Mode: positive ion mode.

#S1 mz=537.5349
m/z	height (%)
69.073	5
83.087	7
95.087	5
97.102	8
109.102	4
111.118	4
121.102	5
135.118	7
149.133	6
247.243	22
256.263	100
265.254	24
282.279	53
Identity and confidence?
Ion formula C34H69N2O2+; adduct and structure open. Estimated probability 0.96. tR 8.8 min.
Annotated peaks: m/z 95.087 C7H11+; m/z 97.102 C7H13+; m/z 109.102 C8H13+; m/z 111.118 C8H15+; m/z 121.102 C9H13+; m/z 135.118 C10H15+; m/z 149.133 C11H17+; m/z 247.243 C18H31+; m/z 256.263 C16H34NO+; m/z 265.254 C18H33O+; m/z 282.279 C18H36NO+

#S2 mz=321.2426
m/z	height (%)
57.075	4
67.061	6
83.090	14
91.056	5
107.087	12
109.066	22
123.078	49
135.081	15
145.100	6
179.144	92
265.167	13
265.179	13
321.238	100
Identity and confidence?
Ion formula C20H33O3+; adduct and structure open. Estimated probability 1.00. tR 8.6 min.
Structure candidates for C20H32O3 [M+H]+, most likely first: 12,15-Epoxy-13,14-dimethyloctadeca-12,14,16-trienoic acid, CC=Cc1oc(CCCCCCCCCCC(=O)O)c(C)c1C: 6%; CCCCCc1oc(C=CCCCCCCC(=O)O)c(C)c1C (in silico): 4%; CCCCCCCC=C1C(=O)C=CC1CCCCCCC(=O)O: 4%; other: 86%
Annotated peaks: m/z 107.087 C8H11+; m/z 109.066 C7H9O+; m/z 135.081 C9H11O+ (loss of C11H22O2); m/z 145.100 C11H13+ (loss of C9H20O3); m/z 179.144 C12H19O+ (loss of C8H14O2); m/z 265.179 C16H25O3+ (loss of C4H8)

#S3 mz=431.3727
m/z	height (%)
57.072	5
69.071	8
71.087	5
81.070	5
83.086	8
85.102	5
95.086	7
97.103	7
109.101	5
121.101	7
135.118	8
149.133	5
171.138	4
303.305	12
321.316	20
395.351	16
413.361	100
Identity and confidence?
Likely formula C25H50O5 ([M+H]+, ion C25H51O5+). Estimated probability 1.00. tR 8.7 min.
Annotated peaks: m/z 69.071 C5H9+; m/z 71.087 C5H11+; m/z 81.070 C6H9+; m/z 83.086 C6H11+; m/z 85.102 C6H13+; m/z 95.086 C7H11+; m/z 97.103 C7H13+; m/z 109.101 C8H13+; m/z 121.101 C9H13+; m/z 135.118 C10H15+; m/z 149.133 C11H17+; m/z 171.138 C10H19O2+; m/z 303.305 C22H39+ (loss of C3H12O5); m/z 321.316 C22H41O+ (loss of C3H10O4); m/z 395.351 C25H47O3+ (loss of 2 H2O); m/z 413.361 C25H49O4+ (loss of H2O)

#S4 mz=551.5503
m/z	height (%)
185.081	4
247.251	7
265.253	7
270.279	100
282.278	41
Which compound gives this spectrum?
Ion formula C35H71N2O2+; adduct and structure open. Estimated probability 0.99. tR 8.9 min.
Annotated peaks: m/z 265.253 C18H33O+; m/z 270.279 C17H36NO+; m/z 282.278 C18H36NO+

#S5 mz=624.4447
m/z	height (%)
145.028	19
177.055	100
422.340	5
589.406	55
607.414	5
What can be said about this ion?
Likely formula C35H58O8 ([M+NH4]+, ion C35H62NO8+). Estimated probability 0.99. tR 9.2 min.
Structure candidates for C35H58O8 [M+NH4]+, most likely first: COc1cc(C=CC(=O)OCC(O)COC(=O)CCCCCCCCCCCCCCCCCCCCCO)ccc1O (in silico): 11%; COc1cc(C=CC(=O)OCCCCCCCCCCCCCCCCCCCCCC(=O)OCC(O)CO)ccc1O (in silico): 5%; other: 84%
Annotated peaks: m/z 145.028 C9H5O2+; m/z 177.055 C10H9O3+; m/z 589.406 C35H57O7+ (loss of H2O + NH3)

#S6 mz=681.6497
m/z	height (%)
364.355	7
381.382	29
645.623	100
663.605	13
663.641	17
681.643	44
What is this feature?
Unassigned. tR 9.1 min.

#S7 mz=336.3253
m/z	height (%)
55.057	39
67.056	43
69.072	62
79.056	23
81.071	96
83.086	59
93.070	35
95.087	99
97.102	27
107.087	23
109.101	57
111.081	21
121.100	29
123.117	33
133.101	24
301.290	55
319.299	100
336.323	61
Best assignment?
Ion formula C22H42NO+; adduct and structure open. Estimated probability 0.99. tR 9.4 min.
Annotated peaks: m/z 67.056 C5H7+; m/z 79.056 C6H7+; m/z 81.071 C6H9+; m/z 83.086 C6H11+; m/z 93.070 C7H9+; m/z 95.087 C7H11+; m/z 97.102 C7H13+; m/z 107.087 C8H11+; m/z 109.101 C8H13+; m/z 111.081 C7H11O+; m/z 121.100 C9H13+; m/z 123.117 C9H15+; m/z 133.101 C10H13+; m/z 301.290 C22H37+ (loss of H2O + NH3); m/z 319.299 C22H39O+ (loss of NH3); m/z 336.323 C22H42NO+ (precursor)

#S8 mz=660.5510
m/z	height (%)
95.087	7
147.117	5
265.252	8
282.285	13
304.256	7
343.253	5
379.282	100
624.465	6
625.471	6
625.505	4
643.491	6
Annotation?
Ion formula C39H75NNaO5+; adduct and structure open. Another ion of the same compound would help confirm this. Estimated probability 0.97. tR 9.0 min.
Annotated peaks: m/z 95.087 C7H11+; m/z 147.117 C11H15+

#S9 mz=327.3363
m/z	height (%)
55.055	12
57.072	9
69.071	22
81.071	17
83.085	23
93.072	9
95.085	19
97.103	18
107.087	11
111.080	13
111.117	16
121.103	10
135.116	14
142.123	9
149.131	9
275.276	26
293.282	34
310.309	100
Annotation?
Likely formula C20H42N2O ([M+H]+, ion C20H43N2O+). Estimated probability 0.86. tR 9.3 min.
Annotated peaks: m/z 55.055 C4H7+; m/z 69.071 C5H9+; m/z 81.071 C6H9+; m/z 83.085 C6H11+; m/z 95.085 C7H11+; m/z 97.103 C7H13+; m/z 107.087 C8H11+; m/z 111.080 C7H11O+; m/z 111.117 C8H15+; m/z 121.103 C9H13+; m/z 135.116 C10H15+ (loss of C10H28N2O); m/z 142.123 C8H16NO+ (loss of C12H27N); m/z 310.309 C20H40NO+ (loss of NH3)

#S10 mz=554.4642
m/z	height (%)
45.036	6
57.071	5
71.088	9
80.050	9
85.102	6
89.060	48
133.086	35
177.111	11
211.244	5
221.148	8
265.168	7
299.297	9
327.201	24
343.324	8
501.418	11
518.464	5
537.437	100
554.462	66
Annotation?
Likely formula C29H60O8 ([M+NH4]+, ion C29H64NO8+). Estimated probability 0.95. tR 9.0 min.
Structure candidates for C29H60O8 [M+NH4]+, most likely first: CCCCCCCCCCCCCCCOCCOCCOCCOCCOCCOCCOCCO: 51%; CC(C)CCCC(C)CCCC(C)CCOCCOCCOCCOCCOCCOCCOCCO: 5%; other: 44%
Annotated peaks: m/z 57.071 C4H9+; m/z 85.102 C6H13+; m/z 211.244 C15H31+; m/z 299.297 C19H39O2+; m/z 327.201 C14H31O8+; m/z 501.418 C29H57O6+ (loss of 2 H2O + NH3); m/z 537.437 C29H61O8+ (loss of NH3); m/z 554.462 C29H64NO8+ (precursor)

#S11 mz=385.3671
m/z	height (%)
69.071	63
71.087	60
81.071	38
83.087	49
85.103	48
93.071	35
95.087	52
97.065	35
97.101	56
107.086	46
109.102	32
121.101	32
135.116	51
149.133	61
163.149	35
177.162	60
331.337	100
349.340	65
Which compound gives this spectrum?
Likely formula C24H48O3 ([M+H]+, ion C24H49O3+). Estimated probability 0.97. tR 9.5 min.
Structure candidates for C24H48O3 [M+H]+, most likely first: 24-hydroxytetracosanoate, O=C(O)CCCCCCCCCCCCCCCCCCCCCCCO: 28%; 15-hydroxytetracosanoic acid, CCCCCCCCCC(O)CCCCCCCCCCCCCC(=O)O: 3%; other: 69%
Annotated peaks: m/z 69.071 C5H9+; m/z 81.071 C6H9+; m/z 83.087 C6H11+; m/z 85.103 C6H13+; m/z 93.071 C7H9+; m/z 97.065 C6H9O+; m/z 97.101 C7H13+; m/z 107.086 C8H11+; m/z 109.102 C8H13+; m/z 121.101 C9H13+; m/z 135.116 C10H15+; m/z 149.133 C11H17+; m/z 163.149 C12H19+; m/z 331.337 C24H43+ (loss of 3 H2O)

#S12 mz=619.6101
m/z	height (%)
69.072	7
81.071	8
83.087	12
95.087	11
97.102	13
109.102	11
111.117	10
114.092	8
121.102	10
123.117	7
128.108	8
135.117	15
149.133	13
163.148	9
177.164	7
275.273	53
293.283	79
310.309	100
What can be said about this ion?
Ion formula C40H79N2O2+; adduct and structure open. Estimated probability 0.93. tR 9.4 min.
Annotated peaks: m/z 81.071 C6H9+; m/z 83.087 C6H11+; m/z 95.087 C7H11+; m/z 97.102 C7H13+; m/z 109.102 C8H13+; m/z 111.117 C8H15+; m/z 114.092 C6H12NO+; m/z 121.102 C9H13+; m/z 123.117 C9H15+; m/z 128.108 C7H14NO+; m/z 135.117 C10H15+; m/z 149.133 C11H17+; m/z 163.148 C12H19+; m/z 177.164 C13H21+; m/z 293.283 C20H37O+; m/z 310.309 C20H40NO+

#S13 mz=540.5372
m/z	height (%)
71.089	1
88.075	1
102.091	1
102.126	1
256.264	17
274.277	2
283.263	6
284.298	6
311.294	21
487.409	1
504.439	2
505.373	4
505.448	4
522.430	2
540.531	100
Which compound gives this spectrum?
Ion formula C34H70NO3+; adduct and structure open. Estimated probability 0.99. tR 9.2 min.
Annotated peaks: m/z 88.075 C4H10NO+; m/z 102.091 C5H12NO+; m/z 102.126 C6H16N+; m/z 256.264 C16H34NO+; m/z 274.277 C16H36NO2+; m/z 283.263 C18H35O2+; m/z 284.298 C18H38NO+; m/z 311.294 C20H39O2+; m/z 540.531 C34H70NO3+ (precursor)

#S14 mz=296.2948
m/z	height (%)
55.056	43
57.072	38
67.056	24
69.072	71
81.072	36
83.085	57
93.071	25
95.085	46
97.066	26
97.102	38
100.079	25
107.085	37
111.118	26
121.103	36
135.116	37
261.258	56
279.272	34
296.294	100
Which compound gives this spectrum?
Level 3: related to FA 18:1 amide, with +CH2 (+14.0157 Da). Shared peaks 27, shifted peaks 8. Formula C19H37NO, [M+H]+. Suggests one more CH2 (methylated form or homolog). Treat the relationship as a lead only. tR 9.1 min.
Annotated peaks: m/z 55.056 C4H7+; m/z 57.072 C4H9+; m/z 69.072 C5H9+; m/z 83.085 C6H11+; m/z 93.071 C7H9+; m/z 95.085 C7H11+; m/z 97.066 C6H9O+ (loss of C13H29N); m/z 97.102 C7H13+ (loss of C12H25NO); m/z 107.085 C8H11+ (loss of C11H27NO); m/z 111.118 C8H15+ (loss of C11H23NO); m/z 121.103 C9H13+ (loss of C10H25NO); m/z 135.116 C10H15+ (loss of C9H23NO); m/z 261.258 C19H33+ (loss of H2O + NH3); m/z 279.272 C19H35O+ (loss of NH3); m/z 296.294 C19H38NO+ (precursor)

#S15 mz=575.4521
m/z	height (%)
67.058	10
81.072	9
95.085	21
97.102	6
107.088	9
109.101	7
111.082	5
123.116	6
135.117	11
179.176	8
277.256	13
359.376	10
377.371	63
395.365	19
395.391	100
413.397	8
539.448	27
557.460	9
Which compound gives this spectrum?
Likely formula C32H62O8 ([M+H]+, ion C32H63O8+). Class: Fatty Acyls. Estimated probability 0.91. tR 8.8 min.
Structure candidates for C32H62O8 [M+H]+, most likely first: 1-(O-Glucopyranosyl)-3-keto-25R-hexacosanol, CC(O)CCCCCCCCCCCCCCCCCCCCCC(=O)CCOC1OC(CO)C(O)C(O)C1O: 31%; other: 69%
Annotated peaks: m/z 95.085 C7H11+; m/z 97.102 C7H13+; m/z 109.101 C8H13+; m/z 111.082 C7H11O+; m/z 123.116 C9H15+; m/z 135.117 C10H15+; m/z 277.256 C19H33O+; m/z 395.365 C29H47+ (loss of C3H16O8); m/z 395.391 C26H51O2+ (loss of C6H12O6); m/z 413.397 C26H53O3+ (loss of C6H10O5)

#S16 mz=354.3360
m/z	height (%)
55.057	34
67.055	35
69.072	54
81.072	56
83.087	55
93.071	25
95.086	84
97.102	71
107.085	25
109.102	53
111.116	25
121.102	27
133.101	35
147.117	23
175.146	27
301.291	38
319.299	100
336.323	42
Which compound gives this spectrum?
Ion formula C22H44NO2+; adduct and structure open. Estimated probability 0.99. tR 8.7 min.
Annotated peaks: m/z 67.055 C5H7+; m/z 69.072 C5H9+; m/z 83.087 C6H11+; m/z 93.071 C7H9+; m/z 95.086 C7H11+; m/z 97.102 C7H13+; m/z 107.085 C8H11+; m/z 109.102 C8H13+; m/z 111.116 C8H15+; m/z 121.102 C9H13+; m/z 133.101 C10H13+; m/z 147.117 C11H15+; m/z 301.291 C22H37+ (loss of 2 H2O + NH3); m/z 319.299 C22H39O+ (loss of H2O + NH3)

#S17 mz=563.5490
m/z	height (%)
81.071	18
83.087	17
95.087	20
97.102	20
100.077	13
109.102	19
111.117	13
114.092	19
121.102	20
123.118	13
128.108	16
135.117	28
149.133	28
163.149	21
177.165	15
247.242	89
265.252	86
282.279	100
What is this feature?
Ion formula C36H71N2O2+; adduct and structure open. Class: Fatty Acyls. Estimated probability 1.00. tR 8.8 min.
Annotated peaks: m/z 81.071 C6H9+; m/z 83.087 C6H11+; m/z 95.087 C7H11+; m/z 97.102 C7H13+; m/z 100.077 C5H10NO+; m/z 109.102 C8H13+; m/z 111.117 C8H15+; m/z 114.092 C6H12NO+; m/z 121.102 C9H13+; m/z 123.118 C9H15+; m/z 128.108 C7H14NO+; m/z 135.117 C10H15+; m/z 149.133 C11H17+; m/z 163.149 C12H19+; m/z 177.165 C13H21+; m/z 247.242 C18H31+; m/z 265.252 C18H33O+; m/z 282.279 C18H36NO+

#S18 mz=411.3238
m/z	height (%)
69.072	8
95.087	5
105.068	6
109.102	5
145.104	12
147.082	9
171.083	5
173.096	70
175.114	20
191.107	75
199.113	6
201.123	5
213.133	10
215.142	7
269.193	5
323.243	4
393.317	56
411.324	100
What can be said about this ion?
Ion formula C28H43O2+; adduct and structure open. Estimated probability 1.00. tR 9.1 min.
Annotated peaks: m/z 95.087 C7H11+; m/z 109.102 C8H13+; m/z 147.082 C10H11O+; m/z 173.096 C12H13O+; m/z 175.114 C12H15O+; m/z 191.107 C12H15O2+; m/z 199.113 C14H15O+; m/z 215.142 C15H19O+ (loss of C13H24O); m/z 269.193 C19H25O+ (loss of C9H18O); m/z 393.317 C28H41O+ (loss of H2O); m/z 411.324 C28H43O2+ (precursor)

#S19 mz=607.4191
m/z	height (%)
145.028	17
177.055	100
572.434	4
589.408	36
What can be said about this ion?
Likely formula C35H58O8 ([M+H]+, ion C35H59O8+). Class: Cinnamic acids and derivatives. Estimated probability 1.00. tR 9.2 min.
Structure candidates for C35H58O8 [M+H]+, most likely first: COc1cc(C=CC(=O)OCC(O)COC(=O)CCCCCCCCCCCCCCCCCCCCCO)ccc1O (in silico): 13%; COc1cc(C=CC(=O)OCCCCCCCCCCCCCCCCCCCCCC(=O)OCC(O)CO)ccc1O (in silico): 9%; other: 78%
Annotated peaks: m/z 145.028 C9H5O2+; m/z 177.055 C10H9O3+; m/z 589.408 C35H57O7+ (loss of H2O)

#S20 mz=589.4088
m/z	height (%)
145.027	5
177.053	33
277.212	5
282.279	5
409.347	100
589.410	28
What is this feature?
Ion formula C35H57O7+; adduct and structure open. Another ion of the same compound would help confirm this. Estimated probability 0.95. tR 9.1 min.
Annotated peaks: m/z 145.027 C9H5O2+; m/z 177.053 C10H9O3+; m/z 409.347 C29H45O+ (loss of C6H12O6); m/z 589.410 C35H57O7+ (precursor)

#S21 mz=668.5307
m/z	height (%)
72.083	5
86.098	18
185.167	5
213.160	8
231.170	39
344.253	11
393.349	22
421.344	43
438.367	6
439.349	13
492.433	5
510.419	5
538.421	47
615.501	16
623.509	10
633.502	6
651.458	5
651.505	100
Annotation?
Likely formula C36H66N4O6 ([M+NH4]+, ion C36H70N5O6+). Estimated probability 0.97. tR 9.3 min.
Annotated peaks: m/z 86.098 C5H12N+; m/z 185.167 C10H21N2O+; m/z 213.160 C11H21N2O2+; m/z 231.170 C11H23N2O3+; m/z 344.253 C17H34N3O4+; m/z 421.344 C25H45N2O3+; m/z 439.349 C20H47N4O6+; m/z 538.421 C30H56N3O5+ (loss of C6H14N2O); m/z 615.501 C33H67N4O6+ (loss of C3H3N); m/z 623.509 C35H67N4O5+ (loss of CH3NO); m/z 633.502 C36H65N4O5+ (loss of H2O + NH3); m/z 651.505 C36H67N4O6+ (loss of NH3)

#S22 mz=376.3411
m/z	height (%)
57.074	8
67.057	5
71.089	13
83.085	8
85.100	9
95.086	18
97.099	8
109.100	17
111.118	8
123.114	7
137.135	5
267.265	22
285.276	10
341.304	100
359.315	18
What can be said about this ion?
Level 3: C21H42O4 | [M+NH4]+ | MG 18:0 or isomer. Branching and the place of the chain on the backbone are not determined. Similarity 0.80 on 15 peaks. tR 9.5 min.
Annotated peaks: m/z 83.085 C6H11+; m/z 85.100 C6H13+; m/z 95.086 C7H11+; m/z 109.100 C8H13+; m/z 111.118 C8H15+; m/z 341.304 C21H41O3+ (loss of H2O + NH3); m/z 359.315 C21H43O4+ (loss of NH3)

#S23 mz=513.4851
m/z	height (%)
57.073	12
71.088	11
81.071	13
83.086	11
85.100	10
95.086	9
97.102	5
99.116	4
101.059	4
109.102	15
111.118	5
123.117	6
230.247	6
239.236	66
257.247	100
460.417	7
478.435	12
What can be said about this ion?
Ion formula C32H65O4+; adduct and structure open. Estimated probability 1.00. tR 9.3 min.
Annotated peaks: m/z 81.071 C6H9+; m/z 83.086 C6H11+; m/z 85.100 C6H13+; m/z 95.086 C7H11+; m/z 97.102 C7H13+; m/z 99.116 C7H15+; m/z 101.059 C5H9O2+; m/z 109.102 C8H13+; m/z 111.118 C8H15+; m/z 123.117 C9H15+; m/z 239.236 C16H31O+; m/z 257.247 C16H33O2+

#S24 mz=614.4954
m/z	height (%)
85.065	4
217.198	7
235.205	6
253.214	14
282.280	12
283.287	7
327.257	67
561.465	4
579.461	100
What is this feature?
Ion formula C35H68NO7+; adduct and structure open. Class: Glycerolipids. Estimated probability 0.91. tR 8.9 min.
Annotated peaks: m/z 85.065 C5H9O+; m/z 235.205 C16H27O+; m/z 253.214 C16H29O2+; m/z 282.280 C18H36NO+; m/z 579.461 C35H63O6+ (loss of H2O + NH3)

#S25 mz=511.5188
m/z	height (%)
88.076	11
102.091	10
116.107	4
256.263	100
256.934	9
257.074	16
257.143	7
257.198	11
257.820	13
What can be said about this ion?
Ion formula C32H67N2O2+; adduct and structure open. Estimated probability 1.00. tR 8.7 min.
Annotated peaks: m/z 88.076 C4H10NO+; m/z 102.091 C5H12NO+; m/z 116.107 C6H14NO+; m/z 256.263 C16H34NO+

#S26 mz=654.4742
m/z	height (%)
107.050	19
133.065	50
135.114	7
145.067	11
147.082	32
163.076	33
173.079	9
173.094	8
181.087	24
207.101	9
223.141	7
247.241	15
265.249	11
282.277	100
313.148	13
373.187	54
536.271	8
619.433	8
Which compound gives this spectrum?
Unknown. tR 8.9 min.

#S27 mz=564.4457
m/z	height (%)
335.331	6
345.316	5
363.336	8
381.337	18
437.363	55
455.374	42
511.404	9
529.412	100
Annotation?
Likely formula C30H58O8 ([M+NH4]+, ion C30H62NO8+). Class: Glycerolipids. Estimated probability 0.99. tR 8.7 min.
Structure candidates for C30H58O8 [M+NH4]+, most likely first: bis(2,3-dihydroxypropyl) tetracosanedioate, O=C(CCCCCCCCCCCCCCCCCCCCCCC(=O)OCC(O)CO)OCC(O)CO: 49%; O=C(CCCCCCCCCCCCCCCCCCCCCCC(=O)OC(CO)CO)OC(CO)CO (in silico): 3%; other: 48%
Annotated peaks: m/z 437.363 C27H49O4+ (loss of C3H13NO4); m/z 455.374 C27H51O5+ (loss of C3H11NO3); m/z 511.404 C30H55O6+ (loss of 2 H2O + NH3); m/z 529.412 C30H57O7+ (loss of H2O + NH3)

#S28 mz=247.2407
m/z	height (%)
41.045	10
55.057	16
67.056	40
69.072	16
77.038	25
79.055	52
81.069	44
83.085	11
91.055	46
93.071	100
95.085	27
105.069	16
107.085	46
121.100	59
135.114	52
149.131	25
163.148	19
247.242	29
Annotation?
Ion formula C18H31+; adduct and structure open. Estimated probability 1.00. tR 8.8 min.
Annotated peaks: m/z 67.056 C5H7+ (loss of C13H24); m/z 69.072 C5H9+ (loss of C13H22); m/z 77.038 C6H5+ (loss of C12H26); m/z 79.055 C6H7+ (loss of C12H24); m/z 81.069 C6H9+ (loss of C12H22); m/z 83.085 C6H11+ (loss of C12H20); m/z 91.055 C7H7+ (loss of C11H24); m/z 93.071 C7H9+ (loss of C11H22); m/z 95.085 C7H11+ (loss of C11H20); m/z 105.069 C8H9+ (loss of C10H22); m/z 107.085 C8H11+ (loss of C10H20); m/z 163.148 C12H19+ (loss of C6H12); m/z 247.242 C18H31+ (precursor)

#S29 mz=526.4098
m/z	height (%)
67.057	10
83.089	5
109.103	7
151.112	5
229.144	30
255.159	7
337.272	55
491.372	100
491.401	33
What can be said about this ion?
Ion formula C30H56NO6+; adduct and structure open. Estimated probability 0.99. tR 9.0 min.
Annotated peaks: m/z 109.103 C8H13+; m/z 151.112 C10H15O+; m/z 229.144 C12H21O4+; m/z 255.159 C14H23O4+; m/z 337.272 C21H37O3+ (loss of C9H19NO3); m/z 491.372 C30H51O5+ (loss of H2O + NH3)

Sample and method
Source given for the study: unidentified soil organisms
Mass spectrometer: TripleTOF 5600
Run details: method: positive mode, TripleTOF 5600; material: soil
Project: Nitrogen deposition soil samples
Repository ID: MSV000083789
